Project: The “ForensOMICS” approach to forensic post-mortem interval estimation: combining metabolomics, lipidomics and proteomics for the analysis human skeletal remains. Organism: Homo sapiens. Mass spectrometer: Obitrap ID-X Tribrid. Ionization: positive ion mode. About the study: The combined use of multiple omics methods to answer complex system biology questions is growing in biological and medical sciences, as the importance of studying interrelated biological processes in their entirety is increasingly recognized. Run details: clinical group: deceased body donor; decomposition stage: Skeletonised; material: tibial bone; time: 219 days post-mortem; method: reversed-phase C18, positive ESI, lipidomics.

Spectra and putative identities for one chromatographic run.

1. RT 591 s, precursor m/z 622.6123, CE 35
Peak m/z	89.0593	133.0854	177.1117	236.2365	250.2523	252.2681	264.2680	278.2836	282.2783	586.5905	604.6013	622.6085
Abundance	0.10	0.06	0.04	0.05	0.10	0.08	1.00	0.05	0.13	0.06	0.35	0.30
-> Tentative: Cer 18:1;O2/22:0 (C40H79NO3, [M+H]+).
Peak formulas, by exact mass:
  622.6085 C40H80NO3+ precursor
  604.6013 C40H78NO2+ (loss of H2O)
  586.5905 C40H76NO+ (loss of 2 H2O)
  282.2783 C18H36NO+
  264.2680 C18H34N+
  252.2681 C17H34N+

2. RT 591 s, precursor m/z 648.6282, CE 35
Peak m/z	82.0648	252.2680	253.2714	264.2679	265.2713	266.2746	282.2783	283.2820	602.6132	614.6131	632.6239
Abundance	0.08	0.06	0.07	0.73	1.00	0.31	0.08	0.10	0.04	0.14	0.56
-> Head-group and chain ions give ceramide: Cer 18:1;O2/24:1, C42H81NO3, [M+H]+. Double-bond positions are not determined.
Peak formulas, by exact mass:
  282.2783 C18H36NO+
  264.2679 C18H34N+
  252.2680 C17H34N+
  82.0648 C5H8N+

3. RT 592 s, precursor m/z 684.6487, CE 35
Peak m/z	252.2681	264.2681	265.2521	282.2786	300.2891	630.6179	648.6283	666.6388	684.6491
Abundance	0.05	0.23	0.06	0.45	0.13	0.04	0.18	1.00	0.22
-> The ion is C42H86NO5+.
Peak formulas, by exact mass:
  684.6491 C42H86NO5+ precursor
  666.6388 C42H84NO4+ (loss of H2O)
  648.6283 C42H82NO3+ (loss of 2 H2O)
  630.6179 C42H80NO2+ (loss of 3 H2O)
  300.2891 C18H38NO2+
  282.2786 C18H36NO+
  265.2521 C18H33O+
  264.2681 C18H34N+
  252.2681 C17H34N+

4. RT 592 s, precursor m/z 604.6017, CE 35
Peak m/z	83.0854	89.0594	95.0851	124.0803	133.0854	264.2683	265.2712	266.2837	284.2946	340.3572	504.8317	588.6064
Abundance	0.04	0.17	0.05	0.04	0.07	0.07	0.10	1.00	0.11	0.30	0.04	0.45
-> The ion is C40H78NO2+.
Peak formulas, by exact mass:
  340.3572 C22H46NO+
  284.2946 C18H38NO+
  266.2837 C18H36N+
  264.2683 C18H34N+
  95.0851 C7H11+
  83.0854 C6H11+

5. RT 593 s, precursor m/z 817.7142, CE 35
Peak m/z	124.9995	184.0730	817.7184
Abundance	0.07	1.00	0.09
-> Lipid: SM 42:0;O2 (C47H97N2O6P, [M+H]+).
Peak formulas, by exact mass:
  817.7184 C47H98N2O6P+ precursor
  184.0730 C5H15NO4P+
  124.9995 C2H6O4P+

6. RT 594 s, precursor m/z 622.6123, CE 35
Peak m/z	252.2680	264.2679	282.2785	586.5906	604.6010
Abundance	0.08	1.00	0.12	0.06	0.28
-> [M+H]+ of Cer 18:1;O2/22:0, C40H79NO3 (rule-based lipid annotation).
Peak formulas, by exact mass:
  604.6010 C40H78NO2+ (loss of H2O)
  586.5906 C40H76NO+ (loss of 2 H2O)
  282.2785 C18H36NO+
  264.2679 C18H34N+
  252.2680 C17H34N+

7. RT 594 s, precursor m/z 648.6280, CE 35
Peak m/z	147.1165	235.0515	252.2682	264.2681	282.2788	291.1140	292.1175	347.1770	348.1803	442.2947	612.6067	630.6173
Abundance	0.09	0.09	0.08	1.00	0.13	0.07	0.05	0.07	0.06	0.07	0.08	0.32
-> The ion is C42H82NO3+. Class: Sphingolipids.
Peak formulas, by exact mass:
  630.6173 C42H80NO2+ (loss of H2O)
  612.6067 C42H78NO+ (loss of 2 H2O)
  282.2788 C18H36NO+
  264.2681 C18H34N+
  252.2682 C17H34N+
  147.1165 C11H15+

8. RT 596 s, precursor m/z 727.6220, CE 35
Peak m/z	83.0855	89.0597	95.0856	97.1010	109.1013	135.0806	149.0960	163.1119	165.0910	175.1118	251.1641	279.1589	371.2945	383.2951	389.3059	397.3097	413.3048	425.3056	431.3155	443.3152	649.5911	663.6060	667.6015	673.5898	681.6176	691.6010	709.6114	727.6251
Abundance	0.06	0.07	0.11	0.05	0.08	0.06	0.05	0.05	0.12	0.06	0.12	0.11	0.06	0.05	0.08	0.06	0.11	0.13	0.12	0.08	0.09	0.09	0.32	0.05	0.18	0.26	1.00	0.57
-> The ion is best explained as C47H83O5+.
Peak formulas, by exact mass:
  727.6251 C47H83O5+ precursor
  709.6114 C47H81O4+ (loss of H2O)
  691.6010 C47H79O3+ (loss of 2 H2O)
  681.6176 C46H81O3+ (loss of CH2O2)
  673.5898 C47H77O2+ (loss of 3 H2O)
  667.6015 C45H79O3+ (loss of C2H4O2)
  663.6060 C46H79O2+ (loss of CH2O2 + H2O)
  649.5911 C45H77O2+ (loss of C2H6O3)
  443.3152 C28H43O4+
  431.3155 C27H43O4+
  413.3048 C27H41O3+
  397.3097 C27H41O2+
  371.2945 C25H39O2+
  279.1589 C16H23O4+
  251.1641 C15H23O3+
  175.1118 C12H15O+
  165.0910 C10H13O2+
  163.1119 C11H15O+
  149.0960 C10H13O+
  135.0806 C9H11O+
  109.1013 C8H13+
  97.1010 C7H13+
  95.0856 C7H11+
  83.0855 C6H11+

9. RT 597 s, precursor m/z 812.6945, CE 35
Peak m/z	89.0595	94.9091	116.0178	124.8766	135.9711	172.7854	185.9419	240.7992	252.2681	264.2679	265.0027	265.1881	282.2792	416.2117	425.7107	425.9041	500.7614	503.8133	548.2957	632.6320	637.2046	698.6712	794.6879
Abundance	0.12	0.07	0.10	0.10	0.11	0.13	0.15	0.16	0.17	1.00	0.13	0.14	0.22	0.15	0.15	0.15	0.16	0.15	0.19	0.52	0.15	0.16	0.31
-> hexosylceramide; HexCer 18:1;O2/24:0; C48H93NO8; [M+H]+.
Peak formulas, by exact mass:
  632.6320 C42H82NO2+
  282.2792 C18H36NO+
  264.2679 C18H34N+
  252.2681 C17H34N+

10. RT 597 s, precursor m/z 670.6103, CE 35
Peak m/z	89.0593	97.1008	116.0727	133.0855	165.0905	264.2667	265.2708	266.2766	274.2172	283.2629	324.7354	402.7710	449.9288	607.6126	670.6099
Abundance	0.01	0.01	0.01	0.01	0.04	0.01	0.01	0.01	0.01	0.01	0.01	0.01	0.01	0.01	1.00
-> [M+Na]+ of Cer 42:2;O2, C42H81NO3. Another ion of the same compound would help confirm this.
Peak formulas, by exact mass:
  670.6099 C42H81NNaO3+ precursor
  283.2629 C18H35O2+
  165.0905 C10H13O2+
  97.1008 C7H13+

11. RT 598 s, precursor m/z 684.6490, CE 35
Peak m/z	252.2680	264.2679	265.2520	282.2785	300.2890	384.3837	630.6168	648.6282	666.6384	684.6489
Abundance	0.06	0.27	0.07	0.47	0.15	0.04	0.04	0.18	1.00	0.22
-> The ion is C42H86NO5+. Class: Sphingolipids.
Peak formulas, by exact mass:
  684.6489 C42H86NO5+ precursor
  666.6384 C42H84NO4+ (loss of H2O)
  648.6282 C42H82NO3+ (loss of 2 H2O)
  630.6168 C42H80NO2+ (loss of 3 H2O)
  384.3837 C24H50NO2+
  300.2890 C18H38NO2+
  282.2785 C18H36NO+
  265.2520 C18H33O+
  264.2679 C18H34N+
  252.2680 C17H34N+

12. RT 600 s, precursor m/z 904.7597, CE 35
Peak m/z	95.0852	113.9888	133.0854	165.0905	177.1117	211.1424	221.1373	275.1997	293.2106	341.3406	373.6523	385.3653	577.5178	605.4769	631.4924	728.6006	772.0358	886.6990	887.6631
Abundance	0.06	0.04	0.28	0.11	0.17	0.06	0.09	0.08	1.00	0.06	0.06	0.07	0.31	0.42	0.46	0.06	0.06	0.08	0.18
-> Best ion formula, uncertain: C55H102NO8+.
Peak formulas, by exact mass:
  728.6006 C42H82NO8+
  631.4924 C39H67O6+
  605.4769 C37H65O6+
  577.5178 C37H69O4+
  385.3653 C24H49O3+
  341.3406 C22H45O2+
  293.2106 C18H29O3+
  275.1997 C18H27O2+
  165.0905 C10H13O2+
  95.0852 C7H11+

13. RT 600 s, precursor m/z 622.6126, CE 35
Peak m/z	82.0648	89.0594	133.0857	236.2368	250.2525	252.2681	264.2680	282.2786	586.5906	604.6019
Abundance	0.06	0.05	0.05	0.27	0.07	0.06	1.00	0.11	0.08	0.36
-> Head-group and chain ions give ceramide: Cer 18:1;O2/22:0, C40H79NO3, [M+H]+.
Peak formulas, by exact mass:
  604.6019 C40H78NO2+ (loss of H2O)
  586.5906 C40H76NO+ (loss of 2 H2O)
  282.2786 C18H36NO+
  264.2680 C18H34N+
  252.2681 C17H34N+
  250.2525 C17H32N+
  236.2368 C16H30N+
  82.0648 C5H8N+

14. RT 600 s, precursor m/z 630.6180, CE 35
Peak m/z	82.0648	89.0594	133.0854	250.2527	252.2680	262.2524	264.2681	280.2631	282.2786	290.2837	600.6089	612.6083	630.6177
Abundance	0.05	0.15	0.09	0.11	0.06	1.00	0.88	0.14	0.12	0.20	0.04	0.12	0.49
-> The ion is C42H80NO2+.
Peak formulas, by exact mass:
  630.6177 C42H80NO2+ precursor
  290.2837 C20H36N+
  282.2786 C18H36NO+
  280.2631 C18H34NO+
  264.2681 C18H34N+
  262.2524 C18H32N+
  252.2680 C17H34N+
  250.2527 C17H32N+
  82.0648 C5H8N+

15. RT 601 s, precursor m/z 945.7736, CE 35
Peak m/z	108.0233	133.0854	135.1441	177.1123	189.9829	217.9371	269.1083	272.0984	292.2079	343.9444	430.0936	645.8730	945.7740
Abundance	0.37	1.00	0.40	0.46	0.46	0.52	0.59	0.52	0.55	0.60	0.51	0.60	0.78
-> Unknown.

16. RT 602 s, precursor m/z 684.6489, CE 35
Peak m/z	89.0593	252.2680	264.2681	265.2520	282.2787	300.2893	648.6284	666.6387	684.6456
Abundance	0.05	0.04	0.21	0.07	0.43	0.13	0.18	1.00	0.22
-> The ion is C42H86NO5+.
Peak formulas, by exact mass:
  684.6456 C42H86NO5+ precursor
  666.6387 C42H84NO4+ (loss of H2O)
  648.6284 C42H82NO3+ (loss of 2 H2O)
  300.2893 C18H38NO2+
  282.2787 C18H36NO+
  265.2520 C18H33O+
  264.2681 C18H34N+
  252.2680 C17H34N+

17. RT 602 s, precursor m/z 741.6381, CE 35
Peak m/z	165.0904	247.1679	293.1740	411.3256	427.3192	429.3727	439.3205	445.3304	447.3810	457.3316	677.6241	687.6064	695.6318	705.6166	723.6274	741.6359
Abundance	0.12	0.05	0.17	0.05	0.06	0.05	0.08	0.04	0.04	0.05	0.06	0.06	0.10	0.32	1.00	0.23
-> Best ion formula, uncertain: C48H85O5+.
Peak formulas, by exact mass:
  741.6359 C48H85O5+ precursor
  723.6274 C48H83O4+ (loss of H2O)
  705.6166 C48H81O3+ (loss of 2 H2O)
  695.6318 C47H83O3+ (loss of CH2O2)
  687.6064 C48H79O2+ (loss of 3 H2O)
  447.3810 C29H51O3+
  445.3304 C28H45O4+
  429.3727 C29H49O2+
  427.3192 C28H43O3+
  411.3256 C28H43O2+
  293.1740 C17H25O4+
  247.1679 C16H23O2+
  165.0904 C10H13O2+

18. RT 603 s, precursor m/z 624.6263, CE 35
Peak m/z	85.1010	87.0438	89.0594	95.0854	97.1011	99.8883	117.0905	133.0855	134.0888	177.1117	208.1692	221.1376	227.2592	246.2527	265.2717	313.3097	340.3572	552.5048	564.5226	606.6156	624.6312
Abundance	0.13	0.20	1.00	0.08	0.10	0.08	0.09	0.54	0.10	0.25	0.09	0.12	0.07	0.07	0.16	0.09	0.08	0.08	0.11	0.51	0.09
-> Likely formula C40H81NO3 ([M+H]+, ion C40H82NO3+). Class: Sphingolipids.
Peak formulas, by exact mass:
  624.6312 C40H82NO3+ precursor
  606.6156 C40H80NO2+ (loss of H2O)
  340.3572 C22H46NO+
  313.3097 C20H41O2+
  208.1692 C13H22NO+
  117.0905 C6H13O2+
  97.1011 C7H13+
  95.0854 C7H11+
  87.0438 C4H7O2+
  85.1010 C6H13+

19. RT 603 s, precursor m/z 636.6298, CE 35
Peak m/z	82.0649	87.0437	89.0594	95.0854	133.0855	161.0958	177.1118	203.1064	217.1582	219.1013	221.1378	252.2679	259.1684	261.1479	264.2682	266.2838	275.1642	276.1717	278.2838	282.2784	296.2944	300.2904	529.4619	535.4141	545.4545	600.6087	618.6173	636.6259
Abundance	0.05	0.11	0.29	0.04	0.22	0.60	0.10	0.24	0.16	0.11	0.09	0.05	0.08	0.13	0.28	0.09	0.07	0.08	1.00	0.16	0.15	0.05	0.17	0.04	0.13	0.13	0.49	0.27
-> Likely formula C41H81NO3 ([M+H]+, ion C41H82NO3+).
Peak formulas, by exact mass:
  636.6259 C41H82NO3+ precursor
  618.6173 C41H80NO2+ (loss of H2O)
  296.2944 C19H38NO+
  282.2784 C18H36NO+
  278.2838 C19H36N+
  266.2838 C18H36N+
  264.2682 C18H34N+
  252.2679 C17H34N+
  217.1582 C15H21O+
  161.0958 C11H13O+
  95.0854 C7H11+
  87.0437 C4H7O2+
  82.0649 C5H8N+

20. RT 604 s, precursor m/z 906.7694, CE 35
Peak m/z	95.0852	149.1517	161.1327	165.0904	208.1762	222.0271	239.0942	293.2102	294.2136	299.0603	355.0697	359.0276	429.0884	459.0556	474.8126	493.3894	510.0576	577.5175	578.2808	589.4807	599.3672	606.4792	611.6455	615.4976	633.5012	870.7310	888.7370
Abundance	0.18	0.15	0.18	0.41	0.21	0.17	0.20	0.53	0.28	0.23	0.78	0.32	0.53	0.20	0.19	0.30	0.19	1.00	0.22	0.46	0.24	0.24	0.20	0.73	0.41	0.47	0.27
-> Unassigned.

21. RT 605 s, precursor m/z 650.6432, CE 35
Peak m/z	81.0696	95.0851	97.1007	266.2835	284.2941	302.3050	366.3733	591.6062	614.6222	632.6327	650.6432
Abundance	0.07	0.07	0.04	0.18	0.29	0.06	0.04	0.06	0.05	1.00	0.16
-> The ion is C42H84NO3+. Class: Sphingolipids.
Peak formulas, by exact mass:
  650.6432 C42H84NO3+ precursor
  632.6327 C42H82NO2+ (loss of H2O)
  614.6222 C42H80NO+ (loss of 2 H2O)
  591.6062 C40H79O2+ (loss of C2H5NO)
  366.3733 C24H48NO+
  302.3050 C18H40NO2+
  284.2941 C18H38NO+
  266.2835 C18H36N+
  97.1007 C7H13+
  95.0851 C7H11+
  81.0696 C6H9+

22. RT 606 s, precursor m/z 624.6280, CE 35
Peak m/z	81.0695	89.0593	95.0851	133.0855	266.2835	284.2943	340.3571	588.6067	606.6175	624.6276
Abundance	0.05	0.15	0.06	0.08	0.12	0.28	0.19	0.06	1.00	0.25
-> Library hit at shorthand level: Cer 40:0;O2 | C40H81NO3 | [M+H]+. Sum composition; the individual chains are not resolved. Belongs to ceramide.
Peak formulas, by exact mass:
  624.6276 C40H82NO3+ precursor
  606.6175 C40H80NO2+ (loss of H2O)
  588.6067 C40H78NO+ (loss of 2 H2O)
  340.3571 C22H46NO+
  284.2943 C18H38NO+
  266.2835 C18H36N+
  95.0851 C7H11+
